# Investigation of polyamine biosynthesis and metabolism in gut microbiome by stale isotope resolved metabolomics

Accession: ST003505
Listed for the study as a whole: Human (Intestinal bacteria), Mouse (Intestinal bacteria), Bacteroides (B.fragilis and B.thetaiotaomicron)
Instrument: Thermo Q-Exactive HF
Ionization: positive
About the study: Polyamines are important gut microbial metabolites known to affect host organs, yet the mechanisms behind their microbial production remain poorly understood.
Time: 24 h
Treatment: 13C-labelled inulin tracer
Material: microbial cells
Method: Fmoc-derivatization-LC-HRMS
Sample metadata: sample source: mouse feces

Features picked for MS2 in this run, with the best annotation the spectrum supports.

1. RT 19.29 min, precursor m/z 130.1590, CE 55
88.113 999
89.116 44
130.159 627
The ion is C8H20N+. Class: Organonitrogen compounds. Estimated probability 1.00.
Peak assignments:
- m/z 130.159 precursor
- m/z 88.113 C5H14N+ (C3H6 lost)

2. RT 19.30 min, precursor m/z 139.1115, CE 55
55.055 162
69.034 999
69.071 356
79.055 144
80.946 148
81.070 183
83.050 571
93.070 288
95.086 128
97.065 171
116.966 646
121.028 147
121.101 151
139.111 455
Likely formula C9H14O ([M+H]+, ion C9H15O+). Estimated probability 0.95.
Peak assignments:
- m/z 139.111 precursor
- m/z 121.101 C9H13+ (H2O lost)
- m/z 97.065 C6H9O+ (C3H6 lost)
- m/z 95.086 C7H11+ (C2H4O lost)
- m/z 93.070 C7H9+ (C2H6O lost)
- m/z 83.050 C5H7O+ (C4H8 lost)
- m/z 81.070 C6H9+ (C3H6O lost)
- m/z 79.055 C6H7+ (C3H8O lost)
- m/z 69.071 C5H9+ (C4H6O lost)
- m/z 69.034 C4H5O+ (C5H10 lost)
- m/z 55.055 C4H7+ (C5H8O lost)

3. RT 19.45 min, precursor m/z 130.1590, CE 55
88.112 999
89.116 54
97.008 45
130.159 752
The ion is C8H20N+. Class: Organonitrogen compounds. Estimated probability 1.00.
Peak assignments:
- m/z 130.159 precursor
- m/z 88.112 C5H14N+ (C3H6 lost)

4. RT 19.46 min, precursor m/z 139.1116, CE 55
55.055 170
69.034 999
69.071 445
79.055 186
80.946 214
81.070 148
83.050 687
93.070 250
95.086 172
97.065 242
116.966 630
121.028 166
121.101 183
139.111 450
Likely formula C9H14O ([M+H]+, ion C9H15O+). Estimated probability 0.95.
Peak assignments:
- m/z 139.111 precursor
- m/z 121.101 C9H13+ (H2O lost)
- m/z 97.065 C6H9O+ (C3H6 lost)
- m/z 95.086 C7H11+ (C2H4O lost)
- m/z 93.070 C7H9+ (C2H6O lost)
- m/z 83.050 C5H7O+ (C4H8 lost)
- m/z 81.070 C6H9+ (C3H6O lost)
- m/z 79.055 C6H7+ (C3H8O lost)
- m/z 69.071 C5H9+ (C4H6O lost)
- m/z 69.034 C4H5O+ (C5H10 lost)
- m/z 55.055 C4H7+ (C5H8O lost)

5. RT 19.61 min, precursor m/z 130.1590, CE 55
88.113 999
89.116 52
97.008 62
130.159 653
The ion is C8H20N+. Class: Organonitrogen compounds. Estimated probability 1.00.
Peak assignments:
- m/z 130.159 precursor
- m/z 88.113 C5H14N+ (C3H6 lost)

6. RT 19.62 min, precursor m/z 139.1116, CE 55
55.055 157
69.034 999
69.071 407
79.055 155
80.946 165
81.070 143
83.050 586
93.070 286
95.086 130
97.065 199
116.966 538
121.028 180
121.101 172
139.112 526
Likely formula C9H14O ([M+H]+, ion C9H15O+). Estimated probability 0.95.
Peak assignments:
- m/z 139.112 precursor
- m/z 121.101 C9H13+ (H2O lost)
- m/z 97.065 C6H9O+ (C3H6 lost)
- m/z 95.086 C7H11+ (C2H4O lost)
- m/z 93.070 C7H9+ (C2H6O lost)
- m/z 83.050 C5H7O+ (C4H8 lost)
- m/z 81.070 C6H9+ (C3H6O lost)
- m/z 79.055 C6H7+ (C3H8O lost)
- m/z 69.071 C5H9+ (C4H6O lost)
- m/z 69.034 C4H5O+ (C5H10 lost)
- m/z 55.055 C4H7+ (C5H8O lost)

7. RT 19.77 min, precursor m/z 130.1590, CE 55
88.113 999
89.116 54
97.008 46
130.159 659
The ion is C8H20N+. Class: Organonitrogen compounds. Estimated probability 1.00.
Peak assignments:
- m/z 130.159 precursor
- m/z 88.113 C5H14N+ (C3H6 lost)

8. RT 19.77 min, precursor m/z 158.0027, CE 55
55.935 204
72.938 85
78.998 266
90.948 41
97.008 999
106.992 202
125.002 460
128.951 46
Unknown.

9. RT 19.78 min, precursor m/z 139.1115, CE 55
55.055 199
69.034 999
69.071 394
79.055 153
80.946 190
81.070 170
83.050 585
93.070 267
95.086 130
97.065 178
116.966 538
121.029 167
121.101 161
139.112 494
Likely formula C9H14O ([M+H]+, ion C9H15O+). Estimated probability 0.95.
Peak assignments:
- m/z 139.112 precursor
- m/z 121.101 C9H13+ (H2O lost)
- m/z 97.065 C6H9O+ (C3H6 lost)
- m/z 95.086 C7H11+ (C2H4O lost)
- m/z 93.070 C7H9+ (C2H6O lost)
- m/z 83.050 C5H7O+ (C4H8 lost)
- m/z 81.070 C6H9+ (C3H6O lost)
- m/z 79.055 C6H7+ (C3H8O lost)
- m/z 69.071 C5H9+ (C4H6O lost)
- m/z 69.034 C4H5O+ (C5H10 lost)
- m/z 55.055 C4H7+ (C5H8O lost)

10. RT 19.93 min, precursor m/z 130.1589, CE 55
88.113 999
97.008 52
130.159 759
The ion is C8H20N+. Class: Organonitrogen compounds. Estimated probability 1.00.
Peak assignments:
- m/z 130.159 precursor
- m/z 88.113 C5H14N+ (C3H6 lost)

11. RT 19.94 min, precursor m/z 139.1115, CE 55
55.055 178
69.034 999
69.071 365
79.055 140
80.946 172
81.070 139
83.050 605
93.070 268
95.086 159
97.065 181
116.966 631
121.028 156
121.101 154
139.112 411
Likely formula C9H14O ([M+H]+, ion C9H15O+). Estimated probability 0.95.
Peak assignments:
- m/z 139.112 precursor
- m/z 121.101 C9H13+ (H2O lost)
- m/z 97.065 C6H9O+ (C3H6 lost)
- m/z 95.086 C7H11+ (C2H4O lost)
- m/z 93.070 C7H9+ (C2H6O lost)
- m/z 83.050 C5H7O+ (C4H8 lost)
- m/z 81.070 C6H9+ (C3H6O lost)
- m/z 79.055 C6H7+ (C3H8O lost)
- m/z 69.071 C5H9+ (C4H6O lost)
- m/z 69.034 C4H5O+ (C5H10 lost)
- m/z 55.055 C4H7+ (C5H8O lost)

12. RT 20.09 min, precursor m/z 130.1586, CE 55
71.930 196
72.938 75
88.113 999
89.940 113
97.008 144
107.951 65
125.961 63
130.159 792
The ion is C8H20N+. Class: Organonitrogen compounds. Estimated probability 0.97.
Peak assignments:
- m/z 130.159 precursor
- m/z 88.113 C5H14N+ (C3H6 lost)

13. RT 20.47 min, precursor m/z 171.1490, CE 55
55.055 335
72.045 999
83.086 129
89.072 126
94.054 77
Likely formula C9H18N2O ([M+H]+, ion C9H19N2O+). Estimated probability 0.98.
Candidates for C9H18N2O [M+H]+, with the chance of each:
- 3-Cyclohexyl-1,1-dimethylurea, CN(C)C(=O)NC1CCCCC1: 26%
- something else: 74%
Peak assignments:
- m/z 89.072 C3H9N2O+ (C6H10 lost)
- m/z 83.086 C6H11+ (C3H8N2O lost)
- m/z 72.045 C3H6NO+ (C6H13N lost)
- m/z 55.055 C4H7+

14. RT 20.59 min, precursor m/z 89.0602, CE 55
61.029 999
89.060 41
The ion is C4H9O2+. Estimated probability 0.91.
Candidates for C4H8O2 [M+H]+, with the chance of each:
- Ethyl acetate, CCOC(C)=O: 24%
- something else: 76%
Peak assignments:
- m/z 89.060 precursor
- m/z 61.029 C2H5O2+ (C2H4 lost)

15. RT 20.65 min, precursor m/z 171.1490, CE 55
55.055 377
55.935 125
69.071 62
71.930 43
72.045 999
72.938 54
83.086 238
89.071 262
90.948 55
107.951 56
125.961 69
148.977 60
Likely formula C9H18N2O ([M+H]+, ion C9H19N2O+). Estimated probability 0.95.
Candidates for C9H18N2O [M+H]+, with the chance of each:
- 3-Cyclohexyl-1,1-dimethylurea, CN(C)C(=O)NC1CCCCC1: 25%
- something else: 75%
Peak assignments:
- m/z 89.071 C3H9N2O+ (C6H10 lost)
- m/z 83.086 C6H11+ (C3H8N2O lost)
- m/z 72.045 C3H6NO+ (C6H13N lost)
- m/z 69.071 C5H9+
- m/z 55.055 C4H7+

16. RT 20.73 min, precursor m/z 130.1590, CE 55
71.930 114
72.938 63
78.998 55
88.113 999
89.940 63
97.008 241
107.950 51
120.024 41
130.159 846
The ion is C8H20N+. Class: Organonitrogen compounds. Estimated probability 0.97.
Peak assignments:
- m/z 130.159 precursor
- m/z 88.113 C5H14N+ (C3H6 lost)

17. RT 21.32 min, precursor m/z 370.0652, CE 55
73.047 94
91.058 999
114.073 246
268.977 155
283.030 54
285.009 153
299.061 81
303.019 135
Unknown.

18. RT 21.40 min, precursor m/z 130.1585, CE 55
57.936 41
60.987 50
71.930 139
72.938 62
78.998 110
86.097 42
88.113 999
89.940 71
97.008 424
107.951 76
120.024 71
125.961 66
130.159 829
The ion is C8H20N+. Class: Organonitrogen compounds. Estimated probability 0.97.
Peak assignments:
- m/z 130.159 precursor
- m/z 88.113 C5H14N+ (C3H6 lost)
- m/z 86.097 C5H12N+ (C3H8 lost)

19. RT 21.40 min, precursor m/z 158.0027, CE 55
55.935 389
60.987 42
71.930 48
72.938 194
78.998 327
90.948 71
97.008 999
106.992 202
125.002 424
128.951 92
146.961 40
Unassigned.

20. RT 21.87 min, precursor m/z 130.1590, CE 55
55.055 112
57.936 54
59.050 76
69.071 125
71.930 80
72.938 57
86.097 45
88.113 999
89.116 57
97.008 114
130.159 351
The ion is C8H20N+. Class: Organonitrogen compounds. Estimated probability 0.97.
Peak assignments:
- m/z 130.159 precursor
- m/z 88.113 C5H14N+ (C3H6 lost)
- m/z 86.097 C5H12N+ (C3H8 lost)
- m/z 69.071 C5H9+ (C3H11N lost)
- m/z 55.055 C4H7+ (C4H13N lost)

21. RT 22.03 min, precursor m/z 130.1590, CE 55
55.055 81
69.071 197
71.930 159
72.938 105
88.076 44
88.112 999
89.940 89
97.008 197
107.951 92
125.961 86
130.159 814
The ion is C8H20N+. Class: Organonitrogen compounds. Estimated probability 0.97.
Peak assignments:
- m/z 130.159 precursor
- m/z 88.112 C5H14N+ (C3H6 lost)
- m/z 69.071 C5H9+ (C3H11N lost)
- m/z 55.055 C4H7+ (C4H13N lost)

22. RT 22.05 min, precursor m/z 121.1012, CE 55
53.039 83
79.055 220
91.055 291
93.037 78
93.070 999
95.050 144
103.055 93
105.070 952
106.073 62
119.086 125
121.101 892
The ion is C9H13+. Estimated probability 1.00.
Candidates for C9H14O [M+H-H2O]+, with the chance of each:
- cyclonona-2,6-dien-1-ol, OC1C=CCCC=CCC1: 6%
- nona-3,5,7-trien-2-ol, CC=CC=CC=CC(C)O: 3%
- something else: 91%
Peak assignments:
- m/z 121.101 precursor
- m/z 105.070 C8H9+ (CH4 lost)
- m/z 93.070 C7H9+ (C2H4 lost)
- m/z 91.055 C7H7+ (C2H6 lost)
- m/z 79.055 C6H7+ (C3H6 lost)
- m/z 53.039 C4H5+ (C5H8 lost)

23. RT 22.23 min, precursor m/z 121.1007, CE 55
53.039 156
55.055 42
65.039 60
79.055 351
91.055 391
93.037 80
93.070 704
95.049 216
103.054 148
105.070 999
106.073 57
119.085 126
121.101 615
The ion is C9H13+. Class: Benzene and substituted derivatives. Estimated probability 1.00.
Peak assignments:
- m/z 121.101 precursor
- m/z 105.070 C8H9+ (CH4 lost)
- m/z 93.070 C7H9+ (C2H4 lost)
- m/z 91.055 C7H7+ (C2H6 lost)
- m/z 79.055 C6H7+ (C3H6 lost)
- m/z 65.039 C5H5+ (C4H8 lost)
- m/z 55.055 C4H7+ (C5H6 lost)
- m/z 53.039 C4H5+ (C5H8 lost)
